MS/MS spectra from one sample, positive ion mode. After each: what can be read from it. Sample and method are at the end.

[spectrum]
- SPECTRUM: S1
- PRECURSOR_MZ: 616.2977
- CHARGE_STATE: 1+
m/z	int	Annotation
70.0167	4
130.0802	5
137.0601	5	C8H9O2+
148.9752	5
163.0754	30	C10H11O2+
167.0703	100	C9H11O3+
177.0912	7	C11H13O2+
181.0861	85	C10H13O3+
193.0864	14	C11H13O3+
195.1020	14	C11H15O3+
207.0654	6	C11H11O4+
207.1017	41	C12H15O3+
219.1023	8	C13H15O3+
233.1173	9	C14H17O3+
237.1125	9	C13H17O4+
247.1331	6	C15H19O3+
251.1272	8	C14H19O4+
284.2591	5	C17H34NO2+
287.1246	6
369.1672	28
386.1738	13
401.1953	49
419.2074	55	C23H31O7+ loss of C6H15NO6
Call: Likely formula C29H42O13 ([M+NH4]+, ion C29H46NO13+). Class: Lignan glycosides. tR 288 s.

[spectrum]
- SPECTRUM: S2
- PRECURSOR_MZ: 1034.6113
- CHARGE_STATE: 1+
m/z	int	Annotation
81.0706	3
83.0863	2
85.0290	27	C4H5O2+
87.0446	22	C4H7O2+
95.0860	6	C7H11+
97.0289	40	C5H5O2+
97.1016	3
109.0294	2
109.1015	14	C8H13+
115.0392	100	C5H7O3+
123.1172	18	C9H15+
127.0392	13	C6H7O3+
133.0496	98	C5H9O4+
137.1327	7	C10H17+
145.0497	38	C6H9O4+
150.0761	17	C5H12NO4+
163.0603	18	C6H11O5+
175.0597	3
177.1639	9	C13H21+
179.1794	55	C13H23+
195.1743	9	C13H23O+
197.1900	82	C13H25O+
241.0717	4	C11H13O6+
259.0815	14	C11H15O7+
275.2026	3
277.0916	7	C11H17O8+
293.2122	4
295.1022	28	C11H19O9+
311.2227	3
329.2324	31	C18H33O5+
359.2423	20	C19H35O6+
377.2539	17	C19H37O7+
746.9191	3
833.2415	2
947.2065	2
955.9966	2
Call: Likely formula C24H44O11 ([2M+NH4]+, ion C48H92NO22+). This ion alone may not settle the call. tR 271 s.

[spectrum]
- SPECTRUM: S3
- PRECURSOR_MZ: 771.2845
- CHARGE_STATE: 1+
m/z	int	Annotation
64.9246	1
85.0629	1
159.0422	4	C8H8NaO2+
164.8786	1
185.0424	2	C6H10NaO5+
201.0372	2	C6H10NaO6+
203.0526	15	C6H12NaO6+
266.8856	2
278.8117	2
381.1161	3	C16H22NaO9+
412.1504	11
413.1577	6	C21H26NaO7+
561.2059	11
574.1992	4
714.1764	2
752.2178	2
771.2809	100	C37H48NaO16+ (precursor)
Call: Likely formula C37H48O16 ([M+Na]+, ion C37H48NaO16+). tR 290 s.
Possible structures for C37H48O16 [M+Na]+ (probability): COc1cc(C(OC2OC(CO)C(O)C(O)C2O)C(CO)Oc2c(OC)cc(C3Oc4c(OC)cc(CCCO)cc4C3CO)cc2OC)ccc1O (in silico) (11%); COc1cc(C(O)C(COC2OC(CO)C(O)C(O)C2O)Oc2c(OC)cc(C3Oc4c(OC)cc(CCCO)cc4C3CO)cc2OC)ccc1O (in silico) (4%); COc1cc(CC2COC(c3cc(OC)c(OC(CO)C(OC4OC(CO)C(O)C(O)C4O)c4ccc(O)c(OC)c4)c(OC)c3)C2CO)ccc1O (in silico) (3%); none of these (82%)

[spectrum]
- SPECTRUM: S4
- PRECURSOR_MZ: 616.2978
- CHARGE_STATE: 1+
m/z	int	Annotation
52.0577	3
93.9857	3
151.0761	6	C9H11O2+
163.0748	23	C10H11O2+
165.0910	4	C10H13O2+
167.0703	100	C9H11O3+
177.0912	12	C11H13O2+
181.0861	86	C10H13O3+
193.0861	17	C11H13O3+
195.1018	10	C11H15O3+
207.1018	33	C12H15O3+
219.1018	7	C13H15O3+
233.1171	8	C14H17O3+
237.1123	12	C13H17O4+
247.1341	8	C15H19O3+
251.1285	10	C14H19O4+
261.0176	5
336.9893	6
337.1017	4
337.1433	5	C21H21O4+
369.1690	31
386.1715	13
401.1959	58
419.2060	75	C23H31O7+ loss of C6H15NO6
Call: Likely formula C29H42O13 ([M+NH4]+, ion C29H46NO13+). Class: Lignan glycosides. tR 279 s.

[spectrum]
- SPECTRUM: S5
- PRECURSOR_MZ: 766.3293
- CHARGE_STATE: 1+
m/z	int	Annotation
88.1111	1
124.9117	1
137.0594	2
147.0445	2
150.9943	1
153.0544	9	C8H9O3+
157.0215	1
163.0747	1
167.0705	5	C9H11O3+
189.0913	2
208.1958	1
219.1010	3
299.1276	3
313.1072	1
327.1225	20	C19H19O5+
328.1309	1
329.1382	4
331.1533	1
339.1221	3
341.1373	3
343.1509	1
357.1329	3
359.1487	100	C20H23O6+
371.1494	14	C21H23O6+
389.1604	6	C21H25O7+
498.3330	1
601.3971	1
635.6141	1
671.5231	1
Call: Likely formula C37H48O16 ([M+NH4]+, ion C37H52NO16+). Class: 2-arylbenzofuran flavonoids. tR 291 s.

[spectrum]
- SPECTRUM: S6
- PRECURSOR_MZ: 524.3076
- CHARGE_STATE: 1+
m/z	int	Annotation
69.0342	10
85.0289	13	C4H5O2+
87.0447	13	C4H7O2+
97.0288	17	C5H5O2+
97.8575	4
115.0392	51	C5H7O3+
121.1018	5	C9H13+
127.0393	7	C6H7O3+
133.0497	45	C5H9O4+
145.0491	6	C6H9O4+
150.0764	10	C5H12NO4+
169.7973	4
177.1638	100	C13H21+
195.1745	36	C13H23O+
207.0657	6
236.1876	5
259.0819	6	C11H15O7+
272.8547	5
281.3138	5
285.1741	5
Call: Level 2: C24H42O11 | [M+NH4]+ | CC(O)C=CC1C(C)CC(OC2OC(COC3OCC(O)(CO)C3O)C(O)C(O)C2O)CC1(C)C A positional isomer or stereoisomer could give the same spectrum. Belongs to Prenol lipids. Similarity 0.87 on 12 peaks. tR 282 s.

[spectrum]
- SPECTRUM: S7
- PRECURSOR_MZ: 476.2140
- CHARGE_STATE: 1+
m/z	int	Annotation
57.0343	4	C3H5O+
59.0499	2	C3H7O+
60.0452	1
69.0342	21	C4H5O+
85.0289	19	C4H5O2+
87.0446	41	C4H7O2+
97.0288	40	C5H5O2+
105.0701	1
115.0392	98	C5H7O3+
124.0520	2
127.0392	6	C6H7O3+
133.0496	100	C5H9O4+
137.0598	8
144.0654	3
145.0495	9	C6H9O4+
150.0761	14	C5H12NO4+
157.0649	1
162.0760	2
165.0910	42	C10H13O2+
169.0488	2	C8H9O4+
177.0908	1	C11H13O2+
180.0867	2	C6H14NO5+
187.0603	1
189.0911	5	C12H13O2+
201.0907	3
207.1013	3	C12H15O3+
231.1018	3	C14H15O3+
241.0701	2	C11H13O6+
243.1012	4	C15H15O3+
259.0810	3	C11H15O7+
261.1117	2	C15H17O4+
277.0913	2	C11H17O8+ loss of C10H17NO3
295.1017	1	C11H19O9+ loss of C10H15NO2
Call: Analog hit: a known compound | CC(C)=CCc1cc(OC2OC(COC3OCC(O)(CO)C3O)C(O)C(O)C2O)ccc1O | [M+NH4]+ | delta -14.0157 | -CH2. That gives C21H30O11 ([M+NH4]+). Likely change: one CH2 fewer (demethylated form or lower homolog). Treat the relationship as a lead only. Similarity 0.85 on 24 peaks. tR 290 s.

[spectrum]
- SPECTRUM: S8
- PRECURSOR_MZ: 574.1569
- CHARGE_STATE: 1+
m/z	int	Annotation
77.1081	2
126.9730	2
175.0390	13	C10H7O3+
206.0448	83	C10H8NO4+
207.0652	100	C11H11O4+
227.2667	2
328.1304	3
351.1071	7	C17H19O8+
369.1178	4
521.5255	2
574.1548	2	C27H28NO13+ (precursor)
Call: Likely formula C27H27NO13 ([M+H]+, ion C27H28NO13+). Class: Organooxygen compounds. tR 287 s.

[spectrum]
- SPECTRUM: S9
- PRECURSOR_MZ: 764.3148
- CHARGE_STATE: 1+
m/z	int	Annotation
153.0545	99	C8H9O3+
209.0818	8	C11H13O4+
216.0784	8
247.0961	12	C14H15O4+
307.0971	25	C19H15O4+
325.1067	76	C19H17O5+
325.1407	9
337.0254	12	C7H13O15+
337.0595	6
339.1234	56	C20H19O5+
340.1297	7
355.1159	7
357.1328	100	C20H21O6+
369.1332	17	C21H21O6+
370.1421	9
370.3418	6
387.1448	15	C21H23O7+
457.6660	6
745.7703	10
Call: Likely formula C37H46O16 ([M+NH4]+, ion C37H50NO16+). Class: 2-arylbenzofuran flavonoids. tR 287 s.
Possible structures for C37H46O16 [M+NH4]+ (probability): COc1cc(C(O)C(CO)Oc2c(OC)cc(C3Oc4c(OC)cc(C=CCO)cc4C3COC3OC(CO)C(O)C(O)C3O)cc2OC)ccc1O (12%); COc1cc(C(O)C(CO)Oc2c(OC)cc(C3Oc4c(OC)cc(C=CCO)cc4C3CO)cc2OC)ccc1OC1OC(CO)C(O)C(O)C1O (in silico) (3%); none of these (85%)

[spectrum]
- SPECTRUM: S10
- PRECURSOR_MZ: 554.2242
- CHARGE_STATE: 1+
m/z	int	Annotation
79.0614	1
85.0290	2
137.0596	5	C8H9O2+
153.0547	3
161.0597	2
203.0706	2
233.0796	2
253.0854	1
283.9442	1
285.1122	47	C17H17O4+
295.0948	2
297.1108	2
309.1136	5
313.1076	2
327.1227	100	C19H19O5+
345.1334	69	C19H21O6+
357.1336	7	C20H21O6+ loss of C6H15NO6
Call: Likely formula C26H32O12 ([M+NH4]+, ion C26H36NO12+). Class: 2-arylbenzofuran flavonoids. tR 268 s.

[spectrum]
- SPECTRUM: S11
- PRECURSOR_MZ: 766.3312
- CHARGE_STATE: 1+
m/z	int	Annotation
70.8792	5
73.9344	4
76.0369	6
137.0597	15	C8H9O2+
153.0545	8	C8H9O3+
163.0754	11	C10H11O2+
167.0704	7	C9H11O3+
175.0763	8	C11H11O2+
177.0546	10	C10H9O3+
181.0493	10	C9H9O4+
189.0915	19	C12H13O2+
191.0696	8	C11H11O3+
209.0815	17	C11H13O4+
217.0860	10	C13H13O3+
219.1016	46	C13H15O3+
235.0962	7	C13H15O4+
277.0869	6	C18H13O3+
309.1122	11	C19H17O4+
311.1293	11	C19H19O4+
321.1115	9	C20H17O4+
327.1222	17	C19H19O5+
329.1382	83	C19H21O5+
339.1240	32	C20H19O5+
341.1389	10	C20H21O5+
357.1339	34	C20H21O6+
359.1490	65	C20H23O6+
371.1492	100	C21H23O6+
380.7106	5
389.1584	52	C21H25O7+
422.2086	6
568.5047	9
582.7697	6
623.7156	8
638.9748	7
742.4864	6
757.4860	6
Call: Likely formula C37H48O16 ([M+NH4]+, ion C37H52NO16+). tR 285 s.

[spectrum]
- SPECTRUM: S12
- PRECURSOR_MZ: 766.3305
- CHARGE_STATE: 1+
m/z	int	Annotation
86.9077	4
126.8595	4
145.1064	5
151.1129	4
153.0546	8	C8H9O3+
320.0663	5
327.1244	18	C19H19O5+
329.1394	10	C19H21O5+
358.2945	5	C20H40NO4+
359.1485	100	C20H23O6+
361.1658	8	C20H25O6+
371.1508	9	C21H23O6+
Call: Likely formula C37H48O16 ([M+NH4]+, ion C37H52NO16+). Class: 2-arylbenzofuran flavonoids. tR 288 s.

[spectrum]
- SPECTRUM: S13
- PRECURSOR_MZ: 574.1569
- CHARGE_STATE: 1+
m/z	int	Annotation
52.9303	1
112.9166	1
175.0390	12	C10H7O3+
178.0500	2
187.1580	1
206.0448	81	C10H8NO4+
207.0653	100	C11H11O4+
298.8608	1
351.1073	8	C17H19O8+
369.1205	3
Call: Likely formula C27H27NO13 ([M+H]+, ion C27H28NO13+). Class: Organooxygen compounds. tR 286 s.

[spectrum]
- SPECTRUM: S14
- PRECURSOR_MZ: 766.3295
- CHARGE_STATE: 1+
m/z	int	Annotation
137.0599	6	C8H9O2+
151.0762	3
153.0547	5	C8H9O3+
163.0754	5	C10H11O2+
167.0703	8	C9H11O3+
175.0754	4
177.0550	7	C10H9O3+
179.0702	2
181.0492	9	C9H9O4+
189.0908	14	C12H13O2+
199.0779	2
207.0649	3
209.0810	10	C11H13O4+
217.0862	6	C13H13O3+
219.1011	13	C13H15O3+
221.0803	4	C12H13O4+
235.0964	5	C13H15O4+
250.2684	2
279.1005	4
297.1124	3
309.1120	4	C19H17O4+
311.1279	6	C19H19O4+
313.1076	3
327.1227	19	C19H19O5+
329.1380	53	C19H21O5+
339.1215	11	C20H19O5+
341.1371	5	C20H21O5+
343.1559	3
357.1333	21	C20H21O6+
359.1487	100	C20H23O6+
361.1638	4	C20H25O6+
371.1490	58	C21H23O6+
375.1435	6	C20H23O7+
378.3077	3
389.1595	33	C21H25O7+
745.7681	2
Call: Likely formula C37H48O16 ([M+NH4]+, ion C37H52NO16+). Class: 2-arylbenzofuran flavonoids. tR 290 s.

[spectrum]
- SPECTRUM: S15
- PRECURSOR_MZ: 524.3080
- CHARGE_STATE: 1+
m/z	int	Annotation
57.0343	2
69.0342	9
85.0291	12	C4H5O2+
85.0653	1
87.0447	19	C4H7O2+
92.9282	1
95.0860	3
97.0288	18	C5H5O2+
107.0860	2
109.1013	2
115.0392	58	C5H7O3+
120.8447	1
121.1014	5	C9H13+
127.0393	5	C6H7O3+
133.0496	56	C5H9O4+
145.0493	7	C6H9O4+
150.0760	12	C5H12NO4+
163.0598	2	C6H11O5+
164.0707	3
175.1484	2
177.1638	100	C13H21+
181.7870	2
193.1582	2
195.1745	45	C13H23O+
207.0649	2
219.1012	2
241.0705	2	C11H13O6+
259.0800	3
276.8781	2
277.0919	3	C11H17O8+
291.1985	2
295.1031	4	C11H19O9+
309.2056	4
337.0664	2
375.2393	2
Call: [M+NH4]+ of C24H42O11; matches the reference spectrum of CC(O)C=CC1C(C)CC(OC2OC(COC3OCC(O)(CO)C3O)C(O)C(O)C2O)CC1(C)C. A positional isomer or stereoisomer could give the same spectrum. Belongs to Lipids and lipid-like molecules / Prenol lipids. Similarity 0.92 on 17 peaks. tR 281 s.

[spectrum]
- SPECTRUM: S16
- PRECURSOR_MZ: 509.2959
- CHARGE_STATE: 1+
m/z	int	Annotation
69.0343	31	C4H5O+
81.0703	7	C6H9+
85.0289	31	C4H5O2+
87.0447	42	C4H7O2+
94.8814	6
95.0865	9	C7H11+
95.9564	5
97.0288	51	C5H5O2+
109.1015	25	C8H13+
115.0394	79	C5H7O3+
123.1171	27	C9H15+
127.0391	12	C6H7O3+
133.0497	100	C5H9O4+
137.0601	19	C8H9O2+
137.1323	9	C10H17+
145.0498	32	C6H9O4+
163.0606	14	C6H11O5+
175.1494	6
179.1791	48	C13H23+
196.8948	6
197.1903	19	C13H25O+
213.1851	7	C13H25O2+
301.1113	6
303.1964	7
351.1068	6
464.8211	8
Call: Likely formula C24H44O11 ([M+H]+, ion C24H45O11+). tR 271 s.

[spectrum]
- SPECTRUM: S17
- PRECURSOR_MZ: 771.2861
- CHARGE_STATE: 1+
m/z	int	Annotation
63.0729	2
74.9550	2
82.0284	2
203.0520	12	C6H12NaO6+
281.0976	2	C21H13O+
381.1183	3	C18H21O9+
412.1477	12
413.1576	10	C21H26NaO7+
477.4151	2
561.2104	18	C30H34NaO9+
771.2818	100	C37H48NaO16+ (precursor)
Call: Likely formula C37H48O16 ([M+Na]+, ion C37H48NaO16+). tR 286 s.
Possible structures for C37H48O16 [M+Na]+ (probability): COc1cc(C(OC2OC(CO)C(O)C(O)C2O)C(CO)Oc2c(OC)cc(C3Oc4c(OC)cc(CCCO)cc4C3CO)cc2OC)ccc1O (in silico) (11%); COc1cc(C(O)C(COC2OC(CO)C(O)C(O)C2O)Oc2c(OC)cc(C3Oc4c(OC)cc(CCCO)cc4C3CO)cc2OC)ccc1O (in silico) (4%); COc1cc(CC2COC(c3cc(OC)c(OC(CO)C(OC4OC(CO)C(O)C(O)C4O)c4ccc(O)c(OC)c4)c(OC)c3)C2CO)ccc1O (in silico) (3%); none of these (82%)

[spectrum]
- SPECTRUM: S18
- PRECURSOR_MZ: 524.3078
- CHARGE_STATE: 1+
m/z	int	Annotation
57.0343	3	C3H5O+
69.0342	15	C4H5O+
81.0704	3	C6H9+
83.0862	2	C6H11+
85.0290	14	C4H5O2+
87.0446	20	C4H7O2+
93.0705	2	C7H9+
95.0859	7	C7H11+
97.0289	29	C5H5O2+
99.0443	1
107.0859	11	C8H11+
109.1016	3	C8H13+
115.0393	66	C5H7O3+
121.1014	26	C9H13+
123.1168	2
127.0391	7	C6H7O3+
133.0497	66	C5H9O4+
135.1169	8	C10H15+
137.1326	10	C10H17+
139.0394	1
139.1118	2
145.0495	11	C6H9O4+
149.1324	4
150.0762	9	C5H12NO4+
163.0605	2	C6H11O5+
177.1638	100	C13H21+
187.0605	2
195.1743	24	C13H23O+
223.0591	1
241.0703	3	C11H13O6+
249.0999	1
259.0809	3	C11H15O7+
277.0919	3	C11H17O8+
295.1017	3	C11H19O9+
309.2070	2
386.9082	1
Call: [M+NH4]+ of C24H42O11; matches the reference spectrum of CC(O)C=CC1C(C)CC(OC2OC(COC3OCC(O)(CO)C3O)C(O)C(O)C2O)CC1(C)C. No standard was run, so an isomer is possible. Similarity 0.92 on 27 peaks. tR 268 s.

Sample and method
Organism or sample type: Cinnamomum verum
Mass spectrometer: Orbitrap Fusion
Setting: botanical garden, adult live plants
Material: leaf
Dataset: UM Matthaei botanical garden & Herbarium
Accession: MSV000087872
